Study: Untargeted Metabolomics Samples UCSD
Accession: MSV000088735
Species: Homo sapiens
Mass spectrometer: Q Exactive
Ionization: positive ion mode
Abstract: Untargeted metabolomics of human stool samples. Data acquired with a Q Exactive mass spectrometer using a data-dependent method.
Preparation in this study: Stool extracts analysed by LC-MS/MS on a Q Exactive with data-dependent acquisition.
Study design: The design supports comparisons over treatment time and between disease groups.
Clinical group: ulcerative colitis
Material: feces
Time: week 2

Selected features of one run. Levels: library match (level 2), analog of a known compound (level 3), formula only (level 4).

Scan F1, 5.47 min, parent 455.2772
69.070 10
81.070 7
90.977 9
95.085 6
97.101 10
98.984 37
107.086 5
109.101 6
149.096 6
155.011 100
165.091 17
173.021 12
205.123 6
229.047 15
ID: Likely formula C21H43O8P ([M+H]+, ion C21H44O8P+). Class: Glycerophospholipids.
Peak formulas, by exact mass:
- 229.047: C6H14O7P+
- 205.123: C13H17O2+
- 173.021: C3H10O6P+
- 165.091: C10H13O2+
- 155.011: C3H8O5P+
- 149.096: C10H13O+
- 109.101: C8H13+
- 107.086: C8H11+
- 98.984: H4O4P+
- 97.101: C7H13+
- 95.085: C7H11+
- 81.070: C6H9+
- 69.070: C5H9+

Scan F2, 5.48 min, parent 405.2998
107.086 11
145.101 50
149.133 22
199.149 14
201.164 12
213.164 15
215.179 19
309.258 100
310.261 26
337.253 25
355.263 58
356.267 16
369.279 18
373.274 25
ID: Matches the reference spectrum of methyl (3alpha)-3-hydroxy-12-oxocholan-24-oate. Formula C25H40O4, ion [M+H]+, structure COC(=O)CCC(C)C1CCC2C3CCC4CC(O)CCC4(C)C3CC(=O)C12C. Class: Steroids and steroid derivatives.
Peak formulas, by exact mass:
- 373.274: C24H37O3+ (loss of CH4O)
- 369.279: C25H37O2+ (loss of 2 H2O)
- 355.263: C24H35O2+ (loss of CH6O2)
- 337.253: C24H33O+ (loss of CH8O3)
- 309.258: C23H33+ (loss of C2H8O4)
- 215.179: C16H23+ (loss of C9H18O4)
- 213.164: C16H21+ (loss of C9H20O4)
- 201.164: C15H21+
- 199.149: C15H19+
- 149.133: C11H17+
- 145.101: C11H13+
- 107.086: C8H11+

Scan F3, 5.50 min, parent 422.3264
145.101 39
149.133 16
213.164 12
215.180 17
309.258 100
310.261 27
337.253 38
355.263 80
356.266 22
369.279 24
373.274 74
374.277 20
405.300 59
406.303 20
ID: The ion is C25H44NO4+. Class: Steroids and steroid derivatives.
Peak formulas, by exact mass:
- 405.300: C25H41O4+ (loss of NH3)
- 373.274: C24H37O3+ (loss of CH7NO)
- 369.279: C25H37O2+ (loss of 2 H2O + NH3)
- 355.263: C24H35O2+ (loss of CH9NO2)
- 337.253: C24H33O+ (loss of CH11NO3)
- 309.258: C23H33+ (loss of C2H11NO4)
- 215.180: C16H23+
- 213.164: C16H21+
- 149.133: C11H17+
- 145.101: C11H13+

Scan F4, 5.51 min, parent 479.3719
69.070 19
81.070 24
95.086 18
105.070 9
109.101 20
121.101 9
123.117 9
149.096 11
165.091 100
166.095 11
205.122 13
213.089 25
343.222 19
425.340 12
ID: Likely formula C29H50O5 ([M+H]+, ion C29H51O5+). Class: Prenol lipids.
Peak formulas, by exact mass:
- 205.122: C13H17O2+
- 165.091: C10H13O2+
- 149.096: C10H13O+
- 123.117: C9H15+
- 121.101: C9H13+
- 109.101: C8H13+
- 105.070: C8H9+
- 95.086: C7H11+
- 81.070: C6H9+
- 69.070: C5H9+
Candidates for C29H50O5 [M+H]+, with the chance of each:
- Cc1c(C)c2c(c(C)c1O)CCC(C)(CCCC(C)CCCC(C)(O)CCC(O)C(C)(C)O)O2 0.30
- Cc1c(C)c2c(c(C)c1O)CCC(C)(CCCC(CO)CCCC(CO)CCCC(C)CO)O2 0.12
- CCC(O)C(O)CCC(C)(O)CCCC(C)CCCC1(C)CCc2c(C)c(O)c(C)c(C)c2O1 0.06
- other 0.52

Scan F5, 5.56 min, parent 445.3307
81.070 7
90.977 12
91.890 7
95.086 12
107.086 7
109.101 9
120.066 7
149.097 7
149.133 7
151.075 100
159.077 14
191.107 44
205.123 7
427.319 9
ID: The ion is C28H45O4+. Class: Prenol lipids.
Peak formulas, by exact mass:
- 205.123: C13H17O2+
- 191.107: C12H15O2+
- 151.075: C9H11O2+
- 149.133: C11H17+
- 149.097: C10H13O+
- 109.101: C8H13+
- 107.086: C8H11+
- 95.086: C7H11+
- 81.070: C6H9+

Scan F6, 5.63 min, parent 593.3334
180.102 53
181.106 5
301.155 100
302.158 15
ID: The ion is C33H45N4O6+. Class: Tetrapyrroles and derivatives.
Peak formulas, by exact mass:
- 301.155: C17H21N2O3+
- 180.102: C10H14NO2+

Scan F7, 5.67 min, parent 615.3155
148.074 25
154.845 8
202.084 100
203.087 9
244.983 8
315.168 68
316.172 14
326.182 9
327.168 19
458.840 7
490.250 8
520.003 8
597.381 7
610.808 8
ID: Likely formula C33H44N4O6 ([M+Na]+, ion C33H44N4NaO6+). Class: Tetrapyrroles and derivatives.
Peak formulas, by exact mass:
- 490.250: C32H32N3O2+ (loss of CH12NNaO4)
- 327.168: C17H24N2NaO3+
- 315.168: C16H24N2NaO3+
- 202.084: C10H13NNaO2+
- 148.074: C7H11NNaO+
Candidates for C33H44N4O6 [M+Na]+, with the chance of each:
- C=CC1=C(C)C(Cc2[nH]c(CC3=C(CCC(=O)O)C(C)C(=CC4NC(=O)C(C)C4CC)N3)c(CCC(=O)O)c2C)NC1=O 0.14
- other 0.86

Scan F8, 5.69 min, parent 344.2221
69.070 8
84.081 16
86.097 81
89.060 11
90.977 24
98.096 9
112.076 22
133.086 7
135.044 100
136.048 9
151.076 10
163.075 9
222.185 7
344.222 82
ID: Likely formula C21H29NO3 ([M+H]+, ion C21H30NO3+). Class: Benzodioxoles.
Peak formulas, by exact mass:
- 344.222: C21H30NO3+ precursor
- 222.185: C14H24NO+ (loss of C7H6O2)
- 163.075: C10H11O2+ (loss of C11H19NO)
- 151.076: C9H11O2+ (loss of C12H19NO)
- 135.044: C8H7O2+
- 112.076: C6H10NO+
- 98.096: C6H12N+
- 86.097: C5H12N+
- 84.081: C5H10N+
- 69.070: C5H9+
Candidates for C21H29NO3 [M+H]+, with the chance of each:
- Piperolein B, O=C(CCCCCCC=Cc1ccc2c(c1)OCO2)N1CCCCC1 0.30
- CC(CCCCC=Cc1ccc2c(c1)OCO2)C(=O)N1CCCCC1 (in silico) 0.03
- other 0.67

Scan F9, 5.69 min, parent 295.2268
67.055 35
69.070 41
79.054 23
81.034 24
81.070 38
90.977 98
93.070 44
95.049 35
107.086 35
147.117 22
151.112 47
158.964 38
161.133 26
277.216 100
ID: The ion is C18H31O3+.
Peak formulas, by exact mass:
- 277.216: C18H29O2+ (loss of H2O)
- 161.133: C12H17+ (loss of C6H14O3)
- 151.112: C10H15O+ (loss of C8H16O2)
- 147.117: C11H15+ (loss of C7H16O3)
- 107.086: C8H11+ (loss of C10H20O3)
- 95.049: C6H7O+
- 93.070: C7H9+
- 81.070: C6H9+
- 81.034: C5H5O+
- 79.054: C6H7+
- 69.070: C5H9+
- 67.055: C5H7+

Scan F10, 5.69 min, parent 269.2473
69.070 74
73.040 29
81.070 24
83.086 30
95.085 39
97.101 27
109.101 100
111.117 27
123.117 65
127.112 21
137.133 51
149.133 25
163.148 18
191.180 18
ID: Likely formula C17H32O2 ([M+H]+, ion C17H33O2+).
Peak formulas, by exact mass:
- 191.180: C14H23+ (loss of C3H10O2)
- 137.133: C10H17+ (loss of C7H16O2)
- 127.112: C8H15O+ (loss of C9H18O)
- 123.117: C9H15+ (loss of C8H18O2)
- 111.117: C8H15+ (loss of C9H18O2)
- 109.101: C8H13+ (loss of C9H20O2)
- 97.101: C7H13+ (loss of C10H20O2)
- 95.085: C7H11+ (loss of C10H22O2)
- 83.086: C6H11+ (loss of C11H22O2)
- 81.070: C6H9+ (loss of C11H24O2)
- 69.070: C5H9+
Candidates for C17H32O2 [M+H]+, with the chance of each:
- CC(O)CC1C(C)(O)CCC2C(C)(C)CCCC21C 0.16
- other 0.84

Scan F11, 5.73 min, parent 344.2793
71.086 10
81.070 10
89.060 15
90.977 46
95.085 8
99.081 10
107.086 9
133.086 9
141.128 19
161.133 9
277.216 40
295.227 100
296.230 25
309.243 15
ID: Likely formula C19H34O4 ([M+NH4]+, ion C19H38NO4+). Class: Fatty Acyls.
Peak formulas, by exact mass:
- 309.243: C19H33O3+ (loss of H2O + NH3)
- 295.227: C18H31O3+ (loss of CH7NO)
- 277.216: C18H29O2+ (loss of CH9NO2)
- 161.133: C12H17+ (loss of C7H21NO4)
- 141.128: C9H17O+
- 107.086: C8H11+
- 99.081: C6H11O+
- 95.085: C7H11+
- 81.070: C6H9+
- 71.086: C5H11+
Candidates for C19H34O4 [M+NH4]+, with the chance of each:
- CCCCCC(=O)CCCC(=O)CCCCCCCC(=O)OC (in silico) 0.09
- methyl 9,12-dioxooctadecanoate, CCCCCCC(=O)CCC(=O)CCCCCCCC(=O)OC 0.06
- other 0.85

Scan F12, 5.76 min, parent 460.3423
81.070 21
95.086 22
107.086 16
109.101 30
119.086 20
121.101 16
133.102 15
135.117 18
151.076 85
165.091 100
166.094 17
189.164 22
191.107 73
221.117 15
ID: The ion is C28H46NO4+. Class: Prenol lipids.
Peak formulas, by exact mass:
- 221.117: C13H17O3+
- 191.107: C12H15O2+
- 189.164: C14H21+
- 165.091: C10H13O2+
- 151.076: C9H11O2+
- 135.117: C10H15+
- 133.102: C10H13+
- 121.101: C9H13+
- 119.086: C9H11+
- 109.101: C8H13+
- 107.086: C8H11+
- 95.086: C7H11+
- 81.070: C6H9+
